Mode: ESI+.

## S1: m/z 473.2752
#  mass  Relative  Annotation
1  229.1547  100  C11H21N2O3+
2  70.0654  80  C4H8N+
3  217.1328  20  C13H17N2O+
4  245.1284  7  C14H17N2O2+
5  229.1329  7  C14H17N2O+
6  183.1491  6  C10H19N2O+
7  263.1490  6
8  376.2248  5
9  120.0808  5  C8H10N+
10  257.7829  3
11  53.9482  3
ID: Ion C25H37N4O5+, likely [M+H]+ of C25H36N4O5; structure open. Class: Polypeptides. Confidence 0.94. Observed at 3.3 min.
Ranked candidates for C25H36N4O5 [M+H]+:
- CCC(C)C(NC(=O)C1CCCN1C(=O)C(Cc1ccccc1)NC(=O)C1CCCN1)C(=O)O (in silico), p=0.16
- CC(C)CC(NC(=O)C1CCCN1C(=O)C(Cc1ccccc1)NC(=O)C1CCCN1)C(=O)O (in silico), p=0.05
- not listed, p=0.79

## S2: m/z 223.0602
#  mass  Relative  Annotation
1  153.0544  100  C8H9O3+ (loss of C3H2O2)
2  205.0497  30  C11H9O4+ (loss of H2O)
3  187.0387  14  C11H7O3+ (loss of 2 H2O)
4  223.0599  9  C11H11O5+ (precursor)
5  70.0653  6
6  122.0713  4
7  135.0446  4
8  86.0962  3
9  131.0490  3
10  107.8966  3
11  115.8988  3
12  55.9506  3
13  127.9283  3
ID: The ion is C11H11O5+. Confidence 0.96. Observed at 3.0 min.

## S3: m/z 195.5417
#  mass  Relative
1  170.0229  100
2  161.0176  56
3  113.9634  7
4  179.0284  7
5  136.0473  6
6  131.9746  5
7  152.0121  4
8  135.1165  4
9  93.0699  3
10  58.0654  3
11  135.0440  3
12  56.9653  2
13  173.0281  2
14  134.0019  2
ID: Unassigned. Observed at 3.6 min.

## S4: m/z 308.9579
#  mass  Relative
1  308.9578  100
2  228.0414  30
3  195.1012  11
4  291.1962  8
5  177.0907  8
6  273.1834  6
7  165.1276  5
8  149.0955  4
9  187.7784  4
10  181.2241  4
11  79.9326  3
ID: No annotation. Observed at 4.1 min.

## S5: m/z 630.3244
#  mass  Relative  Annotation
1  244.1293  100  C10H18N3O4+
2  70.0654  36  C4H8N+
3  147.0768  32  C5H11N2O3+
4  129.1017  11  C6H13N2O+
5  262.1264  8  C7H16N7O4+
6  391.1983  7  C19H27N4O5+
7  322.0171  7
8  185.9328  7
9  79.9633  7
10  222.1221  6
11  84.0807  6  C5H10N+
12  57.0140  5
ID: Ion C30H44N7O8+, likely [M+H]+ of C30H43N7O8; structure open. Confidence 0.95. Observed at 2.4 min.
Ranked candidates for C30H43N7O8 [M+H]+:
- NCCCCC(NC(=O)C1CCC(=O)N1)C(=O)NC(Cc1ccccc1)C(=O)N1CCCC1C(=O)NC(CCC(N)=O)C(=O)O (in silico), p=0.23
- not listed, p=0.77

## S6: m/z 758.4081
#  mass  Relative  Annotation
1  70.0654  100  C4H8N+
2  344.1808  75  C15H26N3O6+
3  227.1029  38  C10H15N2O4+
4  199.1071  30  C9H15N2O3+
5  217.1337  30  C13H17N2O+
6  229.1182  17  C10H17N2O4+
7  245.1290  7  C14H17N2O2+
8  268.1652  6  C13H22N3O3+
9  707.5532  6
10  120.0804  6  C8H10N+
11  454.5240  6
12  645.0751  5
13  613.2743  5  C32H41N2O10+ (loss of C5H15N5)
14  190.1350  5
ID: Ion C37H56N7O10+, likely [M+H]+ of C37H55N7O10; structure open. Class: Carboxylic acids and derivatives. Confidence 0.97. Observed at 3.4 min.
Ranked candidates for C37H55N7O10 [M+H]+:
- CC(NC(=O)C(N)C(C)C)C(=O)N1CCCC1C(=O)NC(Cc1ccccc1)C(=O)N1CCCC1C(=O)NC(CCC(=O)O)C(=O)NC(C(=O)O)C(C)C (in silico), p=0.19
- not listed, p=0.81

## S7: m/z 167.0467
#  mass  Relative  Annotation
1  98.9841  100  H4O4P+ (loss of C5H8)
2  69.0701  62  C5H9+ (loss of H3PO4)
3  167.0466  22  C5H12O4P+ (precursor)
4  116.9945  2
5  67.0545  1
ID: The ion is C5H12O4P+. Class: Organic phosphoric acids and derivatives. Confidence 0.99. Observed at 3.3 min.
Ranked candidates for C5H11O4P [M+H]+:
- CC1(C)COP(=O)(O)OC1, p=0.11
- not listed, p=0.89

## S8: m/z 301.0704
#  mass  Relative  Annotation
1  231.0650  100  C13H11O4+ (loss of C3H2O2)
2  137.0233  53  C7H5O3+ (loss of C9H8O3)
3  207.0291  41  C10H7O5+ (loss of C6H6O)
4  301.0698  26  C16H13O6+ (precursor)
5  283.0602  24  C16H11O5+ (loss of H2O)
6  121.0282  16  C7H5O2+ (loss of C9H8O4)
7  189.0181  14
8  245.9859  7
9  187.1494  7
ID: The ion is C16H13O6+. Confidence 0.99. Observed at 3.6 min.

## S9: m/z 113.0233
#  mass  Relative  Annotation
1  85.0284  100  C4H5O2+ (loss of CO)
2  71.9295  16
3  57.0340  16  C3H5O+ (loss of C2O2)
4  96.0806  12
5  95.0127  10  C5H3O2+ (loss of H2O)
6  71.0130  9  C3H3O2+ (loss of C2H2O)
7  71.9405  5
8  113.0232  5  C5H5O3+ (precursor)
9  72.9373  3
10  70.0654  3
11  71.0494  3
12  95.0857  2
13  90.9478  2
14  58.0657  2
ID: The ion is C5H5O3+. Confidence 0.99. Observed at 3.2 min.

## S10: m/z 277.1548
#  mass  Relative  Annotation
1  136.0756  100  C8H10NO+ (loss of C7H11NO2)
2  107.0492  29  C7H7O+ (loss of C8H14N2O2)
3  86.0965  28  C5H12N+ (loss of C10H9NO3)
4  277.1537  22  C15H21N2O3+ (precursor)
5  171.1128  18  C8H15N2O2+ (loss of C7H6O)
6  249.1600  14  C14H21N2O2+ (loss of CO)
7  204.1386  9
8  194.8024  4
9  232.1322  4  C14H18NO2+ (loss of CH3NO)
10  114.0914  4
11  121.0645  4
12  66.8924  3
ID: C15H20N2O3, seen as [M+H]+. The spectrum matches Cyclo(Tyr-Leu), CC(C)CC1NC(=O)C(Cc2ccc(O)cc2)NC1=O (MSI level 2). Isomers are not excluded. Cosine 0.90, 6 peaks. Observed at 2.4 min.

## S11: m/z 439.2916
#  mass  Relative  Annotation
1  211.1439  100  C11H19N2O2+
2  70.0654  97  C4H8N+
3  183.1491  84  C10H19N2O+
4  86.0965  68  C5H12N+
5  116.0704  29  C5H10NO2+
6  324.2280  26  C17H30N3O3+ (loss of C5H9NO2)
7  229.1546  26  C11H21N2O3+
8  439.2902  14  C22H39N4O5+ (precursor)
9  326.2088  8
10  98.0597  4
11  126.0549  3
12  272.9513  3
13  78.0156  2
ID: Ion C22H39N4O5+, likely [M+H]+ of C22H38N4O5; structure open. Class: Polypeptides. Confidence 0.97. Observed at 3.1 min.
Ranked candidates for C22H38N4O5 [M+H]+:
- CC(C)CC(N)C(=O)N1CCCC1C(=O)NC(CC(C)C)C(=O)N1CCCC1C(=O)O (in silico), p=0.07
- CCC(C)C(N)C(=O)N1CCCC1C(=O)NC(CC(C)C)C(=O)N1CCCC1C(=O)O (in silico), p=0.04
- CCC(C)C(NC(=O)C1CCCN1C(=O)C(N)CC(C)C)C(=O)N1CCCC1C(=O)O (in silico), p=0.03
- not listed, p=0.86

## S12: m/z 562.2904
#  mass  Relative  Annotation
1  229.1547  100  C11H21N2O3+
2  70.0654  57  C4H8N+
3  104.0528  24  C4H10NS+
4  185.0916  12  C8H13N2O3+
5  360.1959  7  C16H30N3O4S+
6  141.0652  6  C6H9N2O2+
7  56.0499  5  C3H6N+
8  175.1071  4  C7H15N2O3+
9  521.8102  4
10  329.6657  4
11  219.8171  4
ID: Ion C24H44N5O8S+, likely [M+H]+ of C24H43N5O8S; structure open. Confidence 0.95. Observed at 2.9 min.
Ranked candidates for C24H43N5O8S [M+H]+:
- CSCCC(NC(=O)C(NC(=O)C(N)C(C)O)C(C)O)C(=O)N1CCCC1C(=O)NC(CC(C)C)C(=O)O (in silico), p=0.07
- CCC(C)C(NC(=O)C1CCCN1C(=O)C(CCSC)NC(=O)C(NC(=O)C(N)C(C)O)C(C)O)C(=O)O (in silico), p=0.05
- not listed, p=0.88

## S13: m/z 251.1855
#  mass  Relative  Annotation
1  89.0597  100  C4H9O2+ (loss of C8H18O3)
2  133.0859  28  C6H13O3+ (loss of C6H14O2)
3  101.0963  13  C6H13O+ (loss of C6H14O4)
4  57.0704  13  C4H9+ (loss of C8H18O5)
5  145.1222  9  C8H17O2+ (loss of C4H10O3)
6  55.0547  8  C4H7+ (loss of C8H20O5)
7  107.0705  7  C4H11O3+ (loss of C8H16O2)
8  195.1225  7  C8H19O5+ (loss of C4H8)
9  251.1844  6  C12H27O5+ (precursor)
10  177.1124  5  C8H17O4+ (loss of C4H10O)
11  73.0649  3  C4H9O+ (loss of C8H18O4)
12  83.0855  3  C6H11+ (loss of C6H16O5)
13  228.2573  3
14  105.8499  3
ID: [M+H]+ of Tetraethyleneglycol monobutyl ether (C12H26O5); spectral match. CCCCOCCOCCOCCOCCO. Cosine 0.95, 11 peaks. Observed at 3.5 min.

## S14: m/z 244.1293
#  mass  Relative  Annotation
1  70.0654  100  C4H8N+ (loss of C6H10N2O4)
2  147.0763  44  C5H11N2O3+ (loss of C5H7NO)
3  244.1291  28  C10H18N3O4+ (precursor)
4  130.0497  19  C5H8NO3+ (loss of C5H10N2O)
5  227.1024  7  C10H15N2O4+ (loss of NH3)
6  84.0445  3
7  115.0867  2
8  101.0711  2
9  129.0661  1
ID: The ion is C10H18N3O4+. Confidence 1.00. Observed at 2.7 min.

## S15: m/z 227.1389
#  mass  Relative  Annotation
1  227.1390  100  C11H19N2O3+ (precursor)
2  86.0964  55  C5H12N+ (loss of C6H7NO3)
3  86.0601  30  C4H8NO+ (loss of C7H11NO2)
4  114.0546  11  C5H8NO2+ (loss of C6H11NO)
5  199.1443  11  C10H19N2O2+ (loss of CO)
6  90.9765  9
7  136.1119  9  C9H14N+ (loss of C2H5NO3)
8  203.9385  7
9  82.0649  3
ID: Level 3: C11H18N2O3 | [M+H]+ | cyclo(L-Leu-L-4-Hyp) or isomer | CC(C)CC1NC(=O)C2CC(O)CN2C1=O. Belongs to Organic acids and derivatives / Carboxylic acids and derivatives. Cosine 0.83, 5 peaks. Observed at 1.7 min.

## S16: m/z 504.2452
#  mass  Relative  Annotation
1  244.1292  100  C10H18N3O4+
2  70.0654  89  C4H8N+
3  147.0767  42  C5H11N2O3+
4  233.1290  21  C13H17N2O2+
5  227.1023  12  C10H15N2O4+
6  130.0498  8  C5H8NO3+
7  363.2594  7
8  136.0761  6  C8H10NO+
9  349.7985  6
10  150.8816  6
11  177.8948  6
12  232.2266  5
13  96.0121  5
14  72.8787  5
ID: Ion C24H34N5O7+, likely [M+H]+ of C24H33N5O7; structure open. Class: Polypeptides. Confidence 0.98. Observed at 2.4 min.
Ranked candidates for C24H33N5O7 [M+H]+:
- NC(=O)CCC(NC(=O)C1CCCN1C(=O)C(Cc1ccc(O)cc1)NC(=O)C1CCCN1)C(=O)O (in silico), p=0.23
- not listed, p=0.77

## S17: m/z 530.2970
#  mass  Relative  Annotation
1  229.1546  100  C11H21N2O3+
2  70.0654  82  C4H8N+
3  155.0814  43  C7H11N2O2+
4  127.0865  40  C6H11N2O+
5  120.0807  15  C8H10N+
6  302.1505  5  C16H20N3O3+
7  183.1493  5  C10H19N2O+
8  284.1403  3
9  274.1550  3
10  217.1333  3
11  376.2244  2
12  86.0964  2
13  245.1284  1
14  371.2086  1
ID: Ion C27H40N5O6+, likely [M+H]+ of C27H39N5O6; structure open. Confidence 0.99. Observed at 3.4 min.
Ranked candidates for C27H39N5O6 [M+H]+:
- CCC(C)C(NC(=O)C1CCCN1C(=O)C(Cc1ccccc1)NC(=O)C1CCCN1C(=O)CN)C(=O)O, p=0.49
- CC(C)CC(NC(=O)C1CCCN1C(=O)C(Cc1ccccc1)NC(=O)C1CCCN1C(=O)CN)C(=O)O, p=0.21
- not listed, p=0.30

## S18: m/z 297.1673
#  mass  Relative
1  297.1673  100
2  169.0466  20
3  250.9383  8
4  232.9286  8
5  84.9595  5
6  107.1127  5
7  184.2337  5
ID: Unassigned. Observed at 4.2 min.

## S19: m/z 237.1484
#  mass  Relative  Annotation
1  191.1430  100  C13H19O+ (loss of CH2O2)
2  237.1485  62  C14H21O3+ (precursor)
3  79.0544  22  C6H7+ (loss of C8H14O3)
4  121.0647  16  C8H9O+ (loss of C6H12O2)
5  107.0492  15  C7H7O+ (loss of C7H14O2)
6  219.1376  12  C14H19O2+ (loss of H2O)
7  67.0546  10  C5H7+ (loss of C9H14O3)
8  93.0701  10  C7H9+ (loss of C7H12O3)
9  195.1377  9  C12H19O2+ (loss of C2H2O)
10  177.1275  8  C12H17O+ (loss of C2H4O2)
11  85.0285  8  C4H5O2+ (loss of C10H16O)
12  95.0493  8  C6H7O+ (loss of C8H14O2)
13  95.0855  6  C7H11+ (loss of C7H10O3)
14  81.0700  6  C6H9+ (loss of C8H12O3)
ID: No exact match. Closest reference: 5-(6-Methyl-6-hydroxyheptyl)furan-2(5H)-one, CC(C)(O)CCCCCC1C=CC(=O)O1 ([M+H-H2O]+ 195.1380), shifted by +42.0106 (+C2H2O). That gives C14H21O3+. The link is tentative. Observed at 3.8 min.

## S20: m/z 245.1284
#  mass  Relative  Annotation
1  172.1120  100  C12H14N+ (loss of C2H3NO2)
2  188.0704  74  C11H10NO2+ (loss of C3H7N)
3  182.0964  70  C13H12N+ (loss of CH5NO2)
4  228.1016  68  C14H14NO2+ (loss of NH3)
5  245.1286  64  C14H17N2O2+ (precursor)
6  116.0704  41  C5H10NO2+ (loss of C9H7N)
7  146.0596  29  C9H8NO+ (loss of C5H9NO)
8  171.1043  17  C12H13N+•
9  130.0650  15  C9H8N+ (loss of C5H9NO2)
10  158.0961  13  C11H12N+ (loss of C3H5NO2)
11  144.0807  13  C10H10N+ (loss of C4H7NO2)
12  168.0807  13  C12H10N+ (loss of C2H7NO2)
13  70.0655  12  C4H8N+ (loss of C10H9NO2)
14  159.0918  9  C10H11N2+ (loss of C4H6O2)
ID: The ion is C14H17N2O2+. Class: Harmala alkaloids. Confidence 1.00. Observed at 2.4 min.

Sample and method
Source given for the study: environmental samples
MS platform: Q Exactive
Study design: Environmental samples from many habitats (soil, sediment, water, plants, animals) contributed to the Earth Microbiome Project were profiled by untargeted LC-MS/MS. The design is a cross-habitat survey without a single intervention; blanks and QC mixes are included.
Run details: method: C18 reversed-phase, positive mode, Q Exactive DDA
Title: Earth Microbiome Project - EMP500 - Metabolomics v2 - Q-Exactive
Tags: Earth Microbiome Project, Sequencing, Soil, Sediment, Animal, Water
